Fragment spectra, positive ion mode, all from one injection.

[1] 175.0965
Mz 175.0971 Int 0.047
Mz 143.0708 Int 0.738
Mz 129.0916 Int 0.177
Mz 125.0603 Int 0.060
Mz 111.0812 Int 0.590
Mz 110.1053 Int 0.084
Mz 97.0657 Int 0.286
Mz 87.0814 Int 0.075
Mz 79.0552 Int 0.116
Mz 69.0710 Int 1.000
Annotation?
Composition C8H15O4+; not identified further. Estimated probability 1.00. Eluted at 9.3 min.
Peak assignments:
- m/z 69.0710 C5H9+ (C3H6O4 lost)
- m/z 79.0552 C6H7+ (C2H8O4 lost)
- m/z 87.0814 C5H11O+ (C3H4O3 lost)
- m/z 97.0657 C6H9O+ (C2H6O3 lost)
- m/z 111.0812 C7H11O+ (CH2O2 + H2O lost)
- m/z 125.0603 C7H9O2+ (CH6O2 lost)
- m/z 129.0916 C7H13O2+ (CH2O2 lost)
- m/z 143.0708 C7H11O3+ (CH4O lost)
- m/z 175.0971 C8H15O4+ (precursor)

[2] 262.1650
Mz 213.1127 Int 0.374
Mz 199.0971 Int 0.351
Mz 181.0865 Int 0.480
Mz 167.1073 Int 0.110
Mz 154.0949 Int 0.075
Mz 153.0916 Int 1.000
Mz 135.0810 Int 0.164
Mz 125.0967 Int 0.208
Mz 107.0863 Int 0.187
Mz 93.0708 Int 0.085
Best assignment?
C12H24NO5+; most likely C12H20O5 as [M+NH4]+. No structure assigned. Estimated probability 0.96. Eluted at 9.0 min.
Candidates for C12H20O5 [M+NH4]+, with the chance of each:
- dimethyl 4-oxodecanedioate, COC(=O)CCCCCC(=O)CCC(=O)OC, p=0.42
- dimethyl 5-oxodecanedioate, COC(=O)CCCCC(=O)CCCC(=O)OC, p=0.04
- other, p=0.54
Peak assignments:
- m/z 93.0708 C7H9+ (C5H15NO5 lost)
- m/z 107.0863 C8H11+ (C4H13NO5 lost)
- m/z 125.0967 C8H13O+ (C4H11NO4 lost)
- m/z 153.0916 C9H13O2+ (C3H11NO3 lost)
- m/z 167.1073 C10H15O2+ (C2H9NO3 lost)
- m/z 181.0865 C10H13O3+ (C2H11NO2 lost)
- m/z 199.0971 C10H15O4+ (C2H9NO lost)
- m/z 213.1127 C11H17O4+ (CH7NO lost)

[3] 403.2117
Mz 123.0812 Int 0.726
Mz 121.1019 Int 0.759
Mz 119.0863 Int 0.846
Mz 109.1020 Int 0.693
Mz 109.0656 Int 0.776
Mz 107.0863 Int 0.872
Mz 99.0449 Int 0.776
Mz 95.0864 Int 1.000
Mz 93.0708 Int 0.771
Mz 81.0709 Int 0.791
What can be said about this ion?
Composition C23H31O6+; not identified further. Estimated probability 0.99. Eluted at 9.3 min.
Peak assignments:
- m/z 81.0709 C6H9+
- m/z 93.0708 C7H9+
- m/z 95.0864 C7H11+
- m/z 99.0449 C5H7O2+
- m/z 107.0863 C8H11+
- m/z 109.0656 C7H9O+
- m/z 109.1020 C8H13+
- m/z 119.0863 C9H11+

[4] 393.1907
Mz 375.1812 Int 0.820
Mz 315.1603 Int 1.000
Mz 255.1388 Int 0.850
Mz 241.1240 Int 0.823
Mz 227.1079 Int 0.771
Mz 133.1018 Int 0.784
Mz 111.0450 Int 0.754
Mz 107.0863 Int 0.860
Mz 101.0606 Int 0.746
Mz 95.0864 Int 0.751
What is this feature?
Composition C21H29O7+; not identified further. Estimated probability 0.97. Eluted at 8.7 min.
Peak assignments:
- m/z 95.0864 C7H11+
- m/z 101.0606 C5H9O2+
- m/z 107.0863 C8H11+
- m/z 111.0450 C6H7O2+
- m/z 227.1079 C15H15O2+ (C6H14O5 lost)
- m/z 241.1240 C16H17O2+ (C5H12O5 lost)
- m/z 255.1388 C17H19O2+ (C4H10O5 lost)
- m/z 315.1603 C19H23O4+ (C2H6O3 lost)

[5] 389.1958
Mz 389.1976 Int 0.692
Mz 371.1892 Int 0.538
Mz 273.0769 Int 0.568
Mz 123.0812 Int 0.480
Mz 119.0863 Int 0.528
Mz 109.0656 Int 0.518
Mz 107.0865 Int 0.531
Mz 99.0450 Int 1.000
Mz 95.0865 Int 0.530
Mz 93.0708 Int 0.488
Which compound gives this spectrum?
Composition C22H29O6+; not identified further. Estimated probability 1.00. Eluted at 8.1 min.
Peak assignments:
- m/z 93.0708 C7H9+
- m/z 95.0865 C7H11+
- m/z 99.0450 C5H7O2+
- m/z 107.0865 C8H11+
- m/z 109.0656 C7H9O+
- m/z 119.0863 C9H11+
- m/z 273.0769 C15H13O5+ (C7H16O lost)
- m/z 389.1976 C22H29O6+ (precursor)

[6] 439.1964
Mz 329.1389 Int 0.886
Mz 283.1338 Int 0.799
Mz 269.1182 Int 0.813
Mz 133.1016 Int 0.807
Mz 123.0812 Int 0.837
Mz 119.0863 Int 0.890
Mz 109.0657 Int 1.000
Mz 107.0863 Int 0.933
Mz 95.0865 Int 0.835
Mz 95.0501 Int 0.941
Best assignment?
Composition C22H31O9+; not identified further. This ion alone may not settle the call. Estimated probability 0.95. Eluted at 8.4 min.
Peak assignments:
- m/z 95.0501 C6H7O+
- m/z 95.0865 C7H11+
- m/z 107.0863 C8H11+
- m/z 109.0657 C7H9O+
- m/z 119.0863 C9H11+

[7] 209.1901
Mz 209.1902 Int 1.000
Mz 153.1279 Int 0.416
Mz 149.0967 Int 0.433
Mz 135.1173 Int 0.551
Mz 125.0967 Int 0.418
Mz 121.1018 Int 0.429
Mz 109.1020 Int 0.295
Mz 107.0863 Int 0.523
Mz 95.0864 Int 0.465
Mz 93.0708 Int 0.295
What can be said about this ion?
Composition C14H25O+; not identified further. Estimated probability 1.00. Eluted at 9.5 min.
Peak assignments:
- m/z 93.0708 C7H9+ (C7H16O lost)
- m/z 95.0864 C7H11+ (C7H14O lost)
- m/z 107.0863 C8H11+ (C6H14O lost)
- m/z 109.1020 C8H13+ (C6H12O lost)
- m/z 125.0967 C8H13O+ (C6H12 lost)
- m/z 135.1173 C10H15+ (C4H10O lost)
- m/z 153.1279 C10H17O+ (C4H8 lost)
- m/z 209.1902 C14H25O+ (precursor)

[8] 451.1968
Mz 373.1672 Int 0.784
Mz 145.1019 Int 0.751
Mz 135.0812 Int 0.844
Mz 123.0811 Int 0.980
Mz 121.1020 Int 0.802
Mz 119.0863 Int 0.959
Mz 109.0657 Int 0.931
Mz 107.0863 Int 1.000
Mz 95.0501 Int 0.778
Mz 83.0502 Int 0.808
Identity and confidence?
Composition C23H31O9+; not identified further. Estimated probability 0.99. Eluted at 8.1 min.
Peak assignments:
- m/z 83.0502 C5H7O+
- m/z 95.0501 C6H7O+
- m/z 107.0863 C8H11+
- m/z 109.0657 C7H9O+
- m/z 119.0863 C9H11+
- m/z 373.1672 C21H25O6+ (C2H6O3 lost)

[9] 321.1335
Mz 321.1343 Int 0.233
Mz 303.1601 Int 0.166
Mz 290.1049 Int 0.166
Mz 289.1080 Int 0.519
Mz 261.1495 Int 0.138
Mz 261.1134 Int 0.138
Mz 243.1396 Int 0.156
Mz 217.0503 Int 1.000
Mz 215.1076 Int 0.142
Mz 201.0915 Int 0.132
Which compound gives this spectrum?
C17H21O6+; most likely C17H20O6 as [M+H]+. No structure assigned. Estimated probability 0.94. Eluted at 8.5 min.
Peak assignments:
- m/z 201.0915 C13H13O2+ (C4H8O4 lost)
- m/z 215.1076 C14H15O2+ (C3H6O4 lost)
- m/z 217.0503 C12H9O4+ (C5H12O2 lost)
- m/z 243.1396 C16H19O2+ (CH2O4 lost)
- m/z 261.1134 C15H17O4+ (C2H4O2 lost)
- m/z 289.1080 C16H17O5+ (CH4O lost)
- m/z 321.1343 C17H21O6+ (precursor)

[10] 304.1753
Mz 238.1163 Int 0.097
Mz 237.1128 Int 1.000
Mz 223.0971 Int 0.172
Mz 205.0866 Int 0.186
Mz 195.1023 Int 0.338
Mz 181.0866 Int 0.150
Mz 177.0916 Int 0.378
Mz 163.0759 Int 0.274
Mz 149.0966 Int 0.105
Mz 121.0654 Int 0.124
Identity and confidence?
C14H26NO6+; most likely C14H22O6 as [M+NH4]+. No structure assigned. Estimated probability 0.96. Eluted at 8.3 min.
Peak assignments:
- m/z 121.0654 C8H9O+ (C6H17NO5 lost)
- m/z 149.0966 C10H13O+ (C4H13NO5 lost)
- m/z 163.0759 C10H11O2+ (C4H15NO4 lost)
- m/z 177.0916 C11H13O2+ (C3H13NO4 lost)
- m/z 195.1023 C11H15O3+ (C3H11NO3 lost)
- m/z 205.0866 C12H13O3+ (C2H13NO3 lost)
- m/z 223.0971 C12H15O4+ (C2H11NO2 lost)
- m/z 237.1128 C13H17O4+ (CH9NO2 lost)

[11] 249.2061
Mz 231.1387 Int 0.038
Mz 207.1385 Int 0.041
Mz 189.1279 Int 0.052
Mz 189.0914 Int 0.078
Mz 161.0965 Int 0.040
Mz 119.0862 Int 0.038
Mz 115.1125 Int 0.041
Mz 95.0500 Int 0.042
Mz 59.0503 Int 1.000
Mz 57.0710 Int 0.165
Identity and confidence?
C13H29O4+; most likely C13H28O4 as [M+H]+. No structure assigned. Class: Organooxygen compounds. Estimated probability 0.96. Eluted at 9.1 min.
Peak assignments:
- m/z 57.0710 C4H9+ (C9H20O4 lost)
- m/z 59.0503 C3H7O+ (C10H22O3 lost)
- m/z 95.0500 C6H7O+ (C7H22O3 lost)
- m/z 115.1125 C7H15O+ (C6H14O3 lost)

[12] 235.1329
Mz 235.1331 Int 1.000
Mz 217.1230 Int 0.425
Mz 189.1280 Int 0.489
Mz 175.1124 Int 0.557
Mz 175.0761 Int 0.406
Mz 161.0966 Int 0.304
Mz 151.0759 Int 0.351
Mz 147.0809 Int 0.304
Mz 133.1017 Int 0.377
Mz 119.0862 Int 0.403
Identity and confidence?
Composition C14H19O3+; not identified further. Estimated probability 1.00. Eluted at 9.0 min.
Peak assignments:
- m/z 119.0862 C9H11+ (C5H8O3 lost)
- m/z 147.0809 C10H11O+ (C4H8O2 lost)
- m/z 151.0759 C9H11O2+ (C5H8O lost)
- m/z 161.0966 C11H13O+ (C3H6O2 lost)
- m/z 175.0761 C11H11O2+ (C3H8O lost)
- m/z 175.1124 C12H15O+ (C2H4O2 lost)
- m/z 189.1280 C13H17O+ (CH2O2 lost)
- m/z 217.1230 C14H17O2+ (H2O lost)
- m/z 235.1331 C14H19O3+ (precursor)

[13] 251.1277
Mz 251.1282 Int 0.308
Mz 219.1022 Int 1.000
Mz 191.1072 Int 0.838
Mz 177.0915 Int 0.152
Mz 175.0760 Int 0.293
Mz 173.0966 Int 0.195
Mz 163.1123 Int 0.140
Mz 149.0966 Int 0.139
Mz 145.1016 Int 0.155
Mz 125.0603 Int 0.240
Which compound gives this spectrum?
Composition C14H19O4+; not identified further. Estimated probability 1.00. Eluted at 8.8 min.
Peak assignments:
- m/z 125.0603 C7H9O2+ (C7H10O2 lost)
- m/z 149.0966 C10H13O+ (C4H6O3 lost)
- m/z 163.1123 C11H15O+ (C3H4O3 lost)
- m/z 173.0966 C12H13O+ (C2H6O3 lost)
- m/z 175.0760 C11H11O2+ (C3H8O2 lost)
- m/z 177.0915 C11H13O2+ (C3H6O2 lost)
- m/z 191.1072 C12H15O2+ (C2H4O2 lost)
- m/z 219.1022 C13H15O3+ (CH4O lost)
- m/z 251.1282 C14H19O4+ (precursor)

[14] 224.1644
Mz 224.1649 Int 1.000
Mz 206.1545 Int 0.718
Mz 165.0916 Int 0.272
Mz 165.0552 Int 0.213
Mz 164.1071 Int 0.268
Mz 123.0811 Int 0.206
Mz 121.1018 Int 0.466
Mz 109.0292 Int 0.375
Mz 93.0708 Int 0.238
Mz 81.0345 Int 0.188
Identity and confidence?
Composition C13H22NO2+; not identified further. Estimated probability 1.00. Eluted at 8.5 min.
Peak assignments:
- m/z 81.0345 C5H5O+ (C8H17NO lost)
- m/z 93.0708 C7H9+ (C6H13NO2 lost)
- m/z 109.0292 C6H5O2+ (C7H17N lost)
- m/z 164.1071 C10H14NO+ (C3H8O lost)
- m/z 165.0916 C10H13O2+ (C3H9N lost)
- m/z 206.1545 C13H20NO+ (H2O lost)
- m/z 224.1649 C13H22NO2+ (precursor)

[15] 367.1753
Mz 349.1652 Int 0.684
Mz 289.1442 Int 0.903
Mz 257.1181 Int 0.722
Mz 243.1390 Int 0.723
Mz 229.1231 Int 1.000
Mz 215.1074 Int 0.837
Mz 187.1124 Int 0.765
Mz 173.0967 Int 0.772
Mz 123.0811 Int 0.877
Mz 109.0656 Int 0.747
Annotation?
Composition C19H27O7+; not identified further. Estimated probability 1.00. Eluted at 8.4 min.
Peak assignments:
- m/z 109.0656 C7H9O+
- m/z 173.0967 C12H13O+ (C7H14O6 lost)
- m/z 187.1124 C13H15O+ (C6H12O6 lost)
- m/z 215.1074 C14H15O2+ (C5H12O5 lost)
- m/z 229.1231 C15H17O2+ (C4H10O5 lost)
- m/z 243.1390 C16H19O2+ (C3H8O5 lost)
- m/z 257.1181 C16H17O3+ (C3H10O4 lost)

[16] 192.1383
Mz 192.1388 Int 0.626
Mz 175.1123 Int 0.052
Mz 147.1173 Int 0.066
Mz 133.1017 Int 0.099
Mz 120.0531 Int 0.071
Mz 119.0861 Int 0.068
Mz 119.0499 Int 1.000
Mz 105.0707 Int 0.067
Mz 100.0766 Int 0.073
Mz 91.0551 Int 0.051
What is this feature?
Composition C12H18NO+; not identified further. Class: Benzene and substituted derivatives. Estimated probability 1.00. Eluted at 9.4 min.
Peak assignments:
- m/z 91.0551 C7H7+ (C5H11NO lost)
- m/z 100.0766 C5H10NO+ (C7H8 lost)
- m/z 105.0707 C8H9+ (C4H9NO lost)
- m/z 119.0499 C8H7O+ (C4H11N lost)
- m/z 119.0861 C9H11+ (C3H7NO lost)
- m/z 147.1173 C11H15+ (CH3NO lost)
- m/z 175.1123 C12H15O+ (NH3 lost)
- m/z 192.1388 C12H18NO+ (precursor)

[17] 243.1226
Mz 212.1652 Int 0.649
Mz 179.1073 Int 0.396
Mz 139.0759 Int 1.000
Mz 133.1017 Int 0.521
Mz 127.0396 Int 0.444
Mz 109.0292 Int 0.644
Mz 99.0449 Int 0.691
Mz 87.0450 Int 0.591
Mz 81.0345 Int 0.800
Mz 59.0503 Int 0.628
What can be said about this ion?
Composition C12H19O5+; not identified further. Estimated probability 1.00. Eluted at 8.7 min.
Candidates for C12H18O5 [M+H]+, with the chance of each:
- CC1(C)OC2CC3OC(C)(C)OC3C(=O)C2O1, p=0.10
- other, p=0.90
Peak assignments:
- m/z 59.0503 C3H7O+ (C9H12O4 lost)
- m/z 81.0345 C5H5O+ (C7H14O4 lost)
- m/z 87.0450 C4H7O2+ (C8H12O3 lost)
- m/z 99.0449 C5H7O2+ (C7H12O3 lost)
- m/z 109.0292 C6H5O2+ (C6H14O3 lost)
- m/z 127.0396 C6H7O3+ (C6H12O2 lost)
- m/z 139.0759 C8H11O2+ (C4H8O3 lost)
- m/z 179.1073 C11H15O2+ (CH2O2 + H2O lost)

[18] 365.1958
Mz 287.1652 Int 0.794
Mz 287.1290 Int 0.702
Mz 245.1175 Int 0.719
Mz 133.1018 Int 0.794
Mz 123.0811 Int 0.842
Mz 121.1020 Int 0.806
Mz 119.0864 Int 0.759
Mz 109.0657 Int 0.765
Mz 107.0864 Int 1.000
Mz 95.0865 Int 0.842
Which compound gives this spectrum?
C20H29O6+; most likely C20H28O6 as [M+H]+. No structure assigned. Estimated probability 0.85. Eluted at 9.4 min.
Peak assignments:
- m/z 95.0865 C7H11+
- m/z 107.0864 C8H11+
- m/z 109.0657 C7H9O+
- m/z 119.0864 C9H11+
- m/z 287.1290 C17H19O4+ (C3H10O2 lost)
- m/z 287.1652 C18H23O3+ (C2H6O3 lost)

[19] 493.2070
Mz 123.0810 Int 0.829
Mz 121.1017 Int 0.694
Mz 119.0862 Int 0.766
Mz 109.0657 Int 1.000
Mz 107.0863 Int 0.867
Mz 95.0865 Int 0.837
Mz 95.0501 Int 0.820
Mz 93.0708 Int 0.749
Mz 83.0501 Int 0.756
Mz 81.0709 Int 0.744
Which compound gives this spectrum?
Composition C25H33O10+; not identified further. Estimated probability 0.99. Eluted at 7.9 min.
Peak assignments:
- m/z 81.0709 C6H9+
- m/z 83.0501 C5H7O+
- m/z 93.0708 C7H9+
- m/z 95.0501 C6H7O+
- m/z 95.0865 C7H11+
- m/z 107.0863 C8H11+
- m/z 109.0657 C7H9O+
- m/z 119.0862 C9H11+

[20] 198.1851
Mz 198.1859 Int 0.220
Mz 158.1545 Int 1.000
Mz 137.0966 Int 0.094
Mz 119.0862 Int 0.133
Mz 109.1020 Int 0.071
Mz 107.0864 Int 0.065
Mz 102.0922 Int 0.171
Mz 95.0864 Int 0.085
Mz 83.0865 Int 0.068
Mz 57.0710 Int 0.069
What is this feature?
Composition C12H24NO+; not identified further. Estimated probability 1.00. Eluted at 9.3 min.
Peak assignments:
- m/z 57.0710 C4H9+ (C8H15NO lost)
- m/z 83.0865 C6H11+ (C6H13NO lost)
- m/z 95.0864 C7H11+ (C5H13NO lost)
- m/z 107.0864 C8H11+ (C4H13NO lost)
- m/z 109.1020 C8H13+ (C4H11NO lost)
- m/z 158.1545 C9H20NO+ (C3H4 lost)
- m/z 198.1859 C12H24NO+ (precursor)

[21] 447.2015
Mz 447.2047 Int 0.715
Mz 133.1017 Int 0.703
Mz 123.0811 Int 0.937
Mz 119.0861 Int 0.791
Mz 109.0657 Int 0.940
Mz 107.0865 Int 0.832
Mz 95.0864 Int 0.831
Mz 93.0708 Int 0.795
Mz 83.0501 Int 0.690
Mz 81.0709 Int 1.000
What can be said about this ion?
Composition C24H31O8+; not identified further. Estimated probability 1.00. Eluted at 8.5 min.
Peak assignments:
- m/z 81.0709 C6H9+
- m/z 83.0501 C5H7O+
- m/z 93.0708 C7H9+
- m/z 95.0864 C7H11+
- m/z 107.0865 C8H11+
- m/z 109.0657 C7H9O+
- m/z 119.0861 C9H11+
- m/z 447.2047 C24H31O8+ (precursor)

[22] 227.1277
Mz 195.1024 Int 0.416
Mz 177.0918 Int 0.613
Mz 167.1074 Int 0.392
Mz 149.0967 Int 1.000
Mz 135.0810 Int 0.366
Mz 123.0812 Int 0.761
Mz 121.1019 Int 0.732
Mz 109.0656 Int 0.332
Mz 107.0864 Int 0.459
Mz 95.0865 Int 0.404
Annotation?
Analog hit: Methyl jasmonate | CCC=CCC1C(=O)CCC1CC(=O)OC | [M+H]+ | delta +1.9793 | +O -CH2. Likely C12H18O4, observed as [M+H]+. The link is tentative. Eluted at 9.0 min.
Peak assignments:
- m/z 95.0865 C7H11+ (C5H8O4 lost)
- m/z 107.0864 C8H11+ (C4H8O4 lost)
- m/z 109.0656 C7H9O+ (C5H10O3 lost)
- m/z 149.0967 C10H13O+ (C2H6O3 lost)
- m/z 167.1074 C10H15O2+ (C2H4O2 lost)
- m/z 177.0918 C11H13O2+ (CH6O2 lost)
- m/z 195.1024 C11H15O3+ (CH4O lost)

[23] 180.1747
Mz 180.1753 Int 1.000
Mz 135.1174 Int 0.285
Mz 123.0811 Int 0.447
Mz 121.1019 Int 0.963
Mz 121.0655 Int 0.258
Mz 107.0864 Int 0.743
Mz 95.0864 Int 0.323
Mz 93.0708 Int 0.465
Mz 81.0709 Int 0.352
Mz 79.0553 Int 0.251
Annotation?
Composition C12H22N+; not identified further. Estimated probability 1.00. Eluted at 9.4 min.
Peak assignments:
- m/z 79.0553 C6H7+ (C6H15N lost)
- m/z 81.0709 C6H9+ (C6H13N lost)
- m/z 93.0708 C7H9+ (C5H13N lost)
- m/z 95.0864 C7H11+ (C5H11N lost)
- m/z 107.0864 C8H11+ (C4H11N lost)
- m/z 135.1174 C10H15+ (C2H7N lost)
- m/z 180.1753 C12H22N+ (precursor)

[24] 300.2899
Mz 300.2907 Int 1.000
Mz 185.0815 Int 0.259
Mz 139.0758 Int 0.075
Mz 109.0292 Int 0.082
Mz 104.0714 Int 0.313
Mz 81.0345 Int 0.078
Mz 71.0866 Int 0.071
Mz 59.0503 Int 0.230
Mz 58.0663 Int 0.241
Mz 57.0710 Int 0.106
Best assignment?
Composition C18H38NO2+; not identified further. Estimated probability 0.98. Eluted at 9.2 min.
Peak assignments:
- m/z 57.0710 C4H9+
- m/z 58.0663 C3H8N+
- m/z 59.0503 C3H7O+
- m/z 71.0866 C5H11+
- m/z 81.0345 C5H5O+
- m/z 104.0714 C4H10NO2+ (C14H28 lost)
- m/z 300.2907 C18H38NO2+ (precursor)

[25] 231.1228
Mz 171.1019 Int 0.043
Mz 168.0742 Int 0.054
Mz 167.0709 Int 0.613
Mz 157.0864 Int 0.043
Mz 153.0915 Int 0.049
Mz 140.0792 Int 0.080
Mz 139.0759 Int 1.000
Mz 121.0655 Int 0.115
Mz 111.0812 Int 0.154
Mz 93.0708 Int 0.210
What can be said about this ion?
C11H19O5+; most likely C11H18O5 as [M+H]+. No structure assigned. Estimated probability 0.97. Eluted at 8.1 min.
Candidates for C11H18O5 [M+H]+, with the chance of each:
- dimethyl 4-oxononanedioate, COC(=O)CCCCC(=O)CCC(=O)OC, p=0.18
- other, p=0.82
Peak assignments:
- m/z 93.0708 C7H9+ (C4H10O5 lost)
- m/z 111.0812 C7H11O+ (C4H8O4 lost)
- m/z 121.0655 C8H9O+ (C3H10O4 lost)
- m/z 139.0759 C8H11O2+ (C3H8O3 lost)
- m/z 153.0915 C9H13O2+ (C2H6O3 lost)
- m/z 157.0864 C8H13O3+ (C3H6O2 lost)
- m/z 167.0709 C9H11O3+ (C2H8O2 lost)
- m/z 171.1019 C9H15O3+ (C2H4O2 lost)

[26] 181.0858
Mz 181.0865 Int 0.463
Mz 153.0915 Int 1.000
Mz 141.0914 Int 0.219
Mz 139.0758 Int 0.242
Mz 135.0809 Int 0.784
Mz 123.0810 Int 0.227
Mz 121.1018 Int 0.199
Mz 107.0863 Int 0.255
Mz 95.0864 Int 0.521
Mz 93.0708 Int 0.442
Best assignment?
Composition C10H13O3+; not identified further. Estimated probability 1.00. Eluted at 8.7 min.
Peak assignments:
- m/z 93.0708 C7H9+ (C3H4O3 lost)
- m/z 95.0864 C7H11+ (C3H2O3 lost)
- m/z 107.0863 C8H11+ (C2H2O3 lost)
- m/z 139.0758 C8H11O2+ (C2H2O lost)
- m/z 153.0915 C9H13O2+ (CO lost)
- m/z 181.0865 C10H13O3+ (precursor)

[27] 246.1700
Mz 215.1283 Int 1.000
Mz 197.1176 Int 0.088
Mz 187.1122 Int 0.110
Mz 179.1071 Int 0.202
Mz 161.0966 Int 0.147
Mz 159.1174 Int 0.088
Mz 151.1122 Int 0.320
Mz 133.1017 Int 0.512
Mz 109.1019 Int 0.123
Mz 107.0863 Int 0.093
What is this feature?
C12H24NO4+; most likely C12H20O4 as [M+NH4]+. No structure assigned. Estimated probability 0.95. Eluted at 9.5 min.
Candidates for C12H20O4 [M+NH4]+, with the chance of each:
- COC(=O)CCCCCCC1CCC(=O)O1 (in silico), p=0.06
- other, p=0.94
Peak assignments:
- m/z 107.0863 C8H11+ (C4H13NO4 lost)
- m/z 109.1019 C8H13+ (C4H11NO4 lost)
- m/z 151.1122 C10H15O+ (C2H9NO3 lost)
- m/z 161.0966 C11H13O+ (CH11NO3 lost)
- m/z 179.1071 C11H15O2+ (CH9NO2 lost)
- m/z 197.1176 C11H17O3+ (CH7NO lost)
- m/z 215.1283 C11H19O4+ (CH5N lost)

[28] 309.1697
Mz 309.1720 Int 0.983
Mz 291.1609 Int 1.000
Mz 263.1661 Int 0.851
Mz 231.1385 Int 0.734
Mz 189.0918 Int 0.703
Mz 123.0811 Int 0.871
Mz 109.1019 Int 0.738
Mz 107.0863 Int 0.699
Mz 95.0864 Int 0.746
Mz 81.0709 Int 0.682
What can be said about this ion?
Composition C17H25O5+; not identified further. Estimated probability 1.00. Eluted at 9.5 min.
Peak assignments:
- m/z 81.0709 C6H9+
- m/z 95.0864 C7H11+
- m/z 107.0863 C8H11+
- m/z 109.1019 C8H13+
- m/z 189.0918 C12H13O2+ (C5H12O3 lost)
- m/z 231.1385 C15H19O2+ (C2H6O3 lost)
- m/z 263.1661 C16H23O3+ (CH2O2 lost)
- m/z 291.1609 C17H23O4+ (H2O lost)
- m/z 309.1720 C17H25O5+ (precursor)

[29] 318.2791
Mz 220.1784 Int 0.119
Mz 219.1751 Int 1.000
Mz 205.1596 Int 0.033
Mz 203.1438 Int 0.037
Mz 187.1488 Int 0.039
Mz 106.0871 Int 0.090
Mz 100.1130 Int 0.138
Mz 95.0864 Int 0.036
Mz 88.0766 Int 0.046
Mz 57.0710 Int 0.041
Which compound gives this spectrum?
Composition C21H36NO+; not identified further. Estimated probability 1.00. Eluted at 9.3 min.
Peak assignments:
- m/z 57.0710 C4H9+
- m/z 88.0766 C4H10NO+
- m/z 100.1130 C6H14N+
- m/z 219.1751 C15H23O+ (C6H13N lost)

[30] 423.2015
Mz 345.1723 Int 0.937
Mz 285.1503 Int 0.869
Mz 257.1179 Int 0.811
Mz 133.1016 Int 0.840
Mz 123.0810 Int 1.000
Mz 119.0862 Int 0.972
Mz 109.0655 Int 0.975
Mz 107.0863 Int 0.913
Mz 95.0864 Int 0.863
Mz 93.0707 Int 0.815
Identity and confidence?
C22H31O8+; most likely C22H30O8 as [M+H]+. No structure assigned. Estimated probability 0.92. Eluted at 8.4 min.
Peak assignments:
- m/z 93.0707 C7H9+
- m/z 95.0864 C7H11+
- m/z 107.0863 C8H11+
- m/z 109.0655 C7H9O+
- m/z 119.0862 C9H11+
- m/z 257.1179 C16H17O3+ (C6H14O5 lost)
- m/z 285.1503 C18H21O3+ (C4H10O5 lost)
- m/z 345.1723 C20H25O5+ (C2H6O3 lost)

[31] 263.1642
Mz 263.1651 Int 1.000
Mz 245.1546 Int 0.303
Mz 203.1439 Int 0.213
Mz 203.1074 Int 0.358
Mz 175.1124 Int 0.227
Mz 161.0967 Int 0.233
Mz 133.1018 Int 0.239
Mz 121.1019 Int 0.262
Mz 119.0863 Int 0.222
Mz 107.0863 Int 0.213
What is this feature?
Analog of Damsin (C=C1C(=O)OC2C1CCC(C)C1CCC(=O)C12C); mass difference +14.0157, +CH2. So [M+H]+ of C16H22O3. The scaffold is a hypothesis. Co-elutes with scan 28, which gives this ion as a fragment: possibly formed in the source. Eluted at 9.5 min.
Peak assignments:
- m/z 107.0863 C8H11+ (C8H12O3 lost)
- m/z 119.0863 C9H11+ (C7H12O3 lost)
- m/z 161.0967 C11H13O+ (C5H10O2 lost)
- m/z 175.1124 C12H15O+ (C4H8O2 lost)
- m/z 203.1074 C13H15O2+ (C3H8O lost)
- m/z 203.1439 C14H19O+ (C2H4O2 lost)
- m/z 245.1546 C16H21O2+ (H2O lost)
- m/z 263.1651 C16H23O3+ (precursor)

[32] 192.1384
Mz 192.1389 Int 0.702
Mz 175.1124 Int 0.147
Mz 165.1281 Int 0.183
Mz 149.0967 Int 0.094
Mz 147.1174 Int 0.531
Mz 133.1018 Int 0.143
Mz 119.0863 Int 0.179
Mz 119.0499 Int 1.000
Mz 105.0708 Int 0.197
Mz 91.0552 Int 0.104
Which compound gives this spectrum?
Composition C12H18NO+; not identified further. Estimated probability 1.00. Eluted at 9.8 min.
Peak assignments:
- m/z 91.0552 C7H7+ (C5H11NO lost)
- m/z 105.0708 C8H9+ (C4H9NO lost)
- m/z 119.0499 C8H7O+ (C4H11N lost)
- m/z 119.0863 C9H11+ (C3H7NO lost)
- m/z 147.1174 C11H15+ (CH3NO lost)
- m/z 149.0967 C10H13O+ (C2H5N lost)
- m/z 165.1281 C11H17O+ (HCN lost)
- m/z 175.1124 C12H15O+ (NH3 lost)
- m/z 192.1389 C12H18NO+ (precursor)

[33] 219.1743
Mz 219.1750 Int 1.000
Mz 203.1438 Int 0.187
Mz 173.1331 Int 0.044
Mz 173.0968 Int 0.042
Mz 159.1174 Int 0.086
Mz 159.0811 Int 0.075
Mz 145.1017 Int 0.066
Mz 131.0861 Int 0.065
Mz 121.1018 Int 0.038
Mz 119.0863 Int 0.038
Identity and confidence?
Composition C15H23O+; not identified further. Estimated probability 1.00. Eluted at 9.3 min.
Peak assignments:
- m/z 119.0863 C9H11+ (C6H12O lost)
- m/z 131.0861 C10H11+ (C5H12O lost)
- m/z 159.1174 C12H15+ (C3H8O lost)
- m/z 173.1331 C13H17+ (C2H6O lost)
- m/z 203.1438 C14H19O+ (CH4 lost)
- m/z 219.1750 C15H23O+ (precursor)

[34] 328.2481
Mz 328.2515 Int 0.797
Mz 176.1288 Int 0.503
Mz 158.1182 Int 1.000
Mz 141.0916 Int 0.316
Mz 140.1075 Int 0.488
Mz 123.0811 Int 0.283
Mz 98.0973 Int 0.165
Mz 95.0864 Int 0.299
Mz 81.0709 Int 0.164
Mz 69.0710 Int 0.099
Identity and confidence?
Composition C18H34NO4+; not identified further. Estimated probability 1.00. Eluted at 8.0 min.
Peak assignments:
- m/z 69.0710 C5H9+
- m/z 81.0709 C6H9+
- m/z 95.0864 C7H11+
- m/z 98.0973 C6H12N+
- m/z 140.1075 C8H14NO+ (C10H20O3 lost)
- m/z 141.0916 C8H13O2+ (C10H21NO2 lost)
- m/z 158.1182 C8H16NO2+ (C10H18O2 lost)
- m/z 176.1288 C8H18NO3+ (C10H16O lost)
- m/z 328.2515 C18H34NO4+ (precursor)

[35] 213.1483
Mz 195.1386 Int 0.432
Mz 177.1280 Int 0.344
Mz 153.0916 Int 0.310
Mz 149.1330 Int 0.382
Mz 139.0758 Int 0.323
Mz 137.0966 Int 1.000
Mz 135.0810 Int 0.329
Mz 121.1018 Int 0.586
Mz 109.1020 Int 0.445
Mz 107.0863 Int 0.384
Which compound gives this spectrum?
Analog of 5-Dodecanolide (CCCCCCCC1CCCC(=O)O1); mass difference +13.9793, +O -H2. Likely C12H20O3, observed as [M+H]+. The link is tentative. Eluted at 8.5 min.
Peak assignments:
- m/z 107.0863 C8H11+ (C4H10O3 lost)
- m/z 109.1020 C8H13+ (C4H8O3 lost)
- m/z 137.0966 C9H13O+ (C3H8O2 lost)
- m/z 139.0758 C8H11O2+ (C4H10O lost)
- m/z 153.0916 C9H13O2+ (C3H8O lost)
- m/z 177.1280 C12H17O+ (2 H2O lost)
- m/z 195.1386 C12H19O2+ (H2O lost)

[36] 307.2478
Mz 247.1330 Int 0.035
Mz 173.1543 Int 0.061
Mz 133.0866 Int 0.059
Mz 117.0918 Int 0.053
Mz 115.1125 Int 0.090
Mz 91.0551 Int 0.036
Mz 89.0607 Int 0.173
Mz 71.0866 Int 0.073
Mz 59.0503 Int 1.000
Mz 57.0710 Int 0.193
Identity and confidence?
C16H35O5+; most likely C16H34O5 as [M+H]+. No structure assigned. Estimated probability 0.98. Eluted at 9.7 min.
Candidates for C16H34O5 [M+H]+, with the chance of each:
- 3-[3-[3-(3-butoxypropoxy)propoxy]propoxy]propan-1-ol, CCCCOCCCOCCCOCCCOCCCO, p=0.23
- CCCCOCC(C)OCC(C)OCC(C)OCC(C)O, p=0.14
- other, p=0.63
Peak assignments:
- m/z 57.0710 C4H9+
- m/z 59.0503 C3H7O+
- m/z 71.0866 C5H11+
- m/z 89.0607 C4H9O2+
- m/z 115.1125 C7H15O+ (C9H20O4 lost)
- m/z 117.0918 C6H13O2+ (C10H22O3 lost)
- m/z 173.1543 C10H21O2+ (C6H14O3 lost)

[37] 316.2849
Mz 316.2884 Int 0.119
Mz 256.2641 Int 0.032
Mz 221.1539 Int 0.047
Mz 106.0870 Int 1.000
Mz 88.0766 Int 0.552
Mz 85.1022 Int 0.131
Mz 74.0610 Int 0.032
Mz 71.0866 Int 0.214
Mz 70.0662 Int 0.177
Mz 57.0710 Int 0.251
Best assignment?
Composition C18H38NO3+; not identified further. Estimated probability 1.00. Eluted at 9.5 min.
Candidates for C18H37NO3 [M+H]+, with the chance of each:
- N,N-bis(2-hydroxyethyl)tetradecanamide, CCCCCCCCCCCCCC(=O)N(CCO)CCO, p=0.25
- other, p=0.75
Peak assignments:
- m/z 57.0710 C4H9+
- m/z 70.0662 C4H8N+
- m/z 71.0866 C5H11+
- m/z 85.1022 C6H13+
- m/z 88.0766 C4H10NO+
- m/z 106.0870 C4H12NO2+
- m/z 316.2884 C18H38NO3+ (precursor)

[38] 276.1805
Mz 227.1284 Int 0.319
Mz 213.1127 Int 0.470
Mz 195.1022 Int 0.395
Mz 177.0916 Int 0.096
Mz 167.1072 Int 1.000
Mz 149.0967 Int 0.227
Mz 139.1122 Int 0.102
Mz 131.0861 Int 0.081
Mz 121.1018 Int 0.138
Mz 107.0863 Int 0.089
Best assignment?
C13H26NO5+; most likely C13H22O5 as [M+NH4]+. No structure assigned. Estimated probability 0.98. Eluted at 9.7 min.
Candidates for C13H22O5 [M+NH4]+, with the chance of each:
- dimethyl 4-oxoundecanedioate, COC(=O)CCCCCCC(=O)CCC(=O)OC, p=0.43
- dimethyl 6-oxoundecanedioate, COC(=O)CCCCC(=O)CCCCC(=O)OC, p=0.09
- dimethyl 5-oxoundecanedioate, COC(=O)CCCCCC(=O)CCCC(=O)OC, p=0.06
- dimethyl 2-(4-oxobutyl)heptanedioate, COC(=O)CCCCC(CCCC=O)C(=O)OC, p=0.06
- other, p=0.36
Peak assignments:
- m/z 107.0863 C8H11+ (C5H15NO5 lost)
- m/z 131.0861 C10H11+ (C3H15NO5 lost)
- m/z 139.1122 C9H15O+ (C4H11NO4 lost)
- m/z 149.0967 C10H13O+ (C3H13NO4 lost)
- m/z 167.1072 C10H15O2+ (C3H11NO3 lost)
- m/z 177.0916 C11H13O2+ (C2H13NO3 lost)
- m/z 195.1022 C11H15O3+ (C2H11NO2 lost)
- m/z 213.1127 C11H17O4+ (C2H9NO lost)
- m/z 227.1284 C12H19O4+ (CH7NO lost)

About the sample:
Listed for the study as a whole: Synechococcus, environmental samples
MS platform: Q Exactive
Sample: method: Pos mode, MS2
Study: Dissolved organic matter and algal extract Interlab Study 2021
Keywords: Marine water, Phytoplankton
MassIVE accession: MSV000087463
